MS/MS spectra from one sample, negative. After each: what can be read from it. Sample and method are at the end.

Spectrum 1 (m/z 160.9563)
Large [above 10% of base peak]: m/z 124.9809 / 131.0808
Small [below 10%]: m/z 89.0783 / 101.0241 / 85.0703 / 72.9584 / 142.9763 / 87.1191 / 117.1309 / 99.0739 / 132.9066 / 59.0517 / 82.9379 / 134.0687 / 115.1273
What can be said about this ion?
Ion formula C6H3Cl2O-; adduct and structure open. May be an in-source fragment. Retention 42.0 min. Energy setting: 35.

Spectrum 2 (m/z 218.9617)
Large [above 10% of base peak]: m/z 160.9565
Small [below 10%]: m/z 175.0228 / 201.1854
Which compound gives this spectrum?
C8H5Cl2O3-; most likely C8H6Cl2O3 as [M-H]-. No structure assigned. Retention 24.5 min. Energy setting: 35.
Chance of each structure for C8H6Cl2O3 [M-H]-: 2,4-Dichlorophenoxyacetic acid, O=C(O)COc1ccc(Cl)cc1Cl: 0.32; 3,4-dichlorophenoxyacetic acid, O=C(O)COc1ccc(Cl)c(Cl)c1: 0.12; not listed: 0.56
Peak formulas, by exact mass: 160.9565 C6H3Cl2O-

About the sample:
Listed for the study as a whole: Jatropha curcas, blank sample
Mass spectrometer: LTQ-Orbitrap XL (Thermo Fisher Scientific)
Sample metadata: organism: Jatropha curcas; isolate: KDRI2022_SE15_JC0002; dev stage: stage 2
Data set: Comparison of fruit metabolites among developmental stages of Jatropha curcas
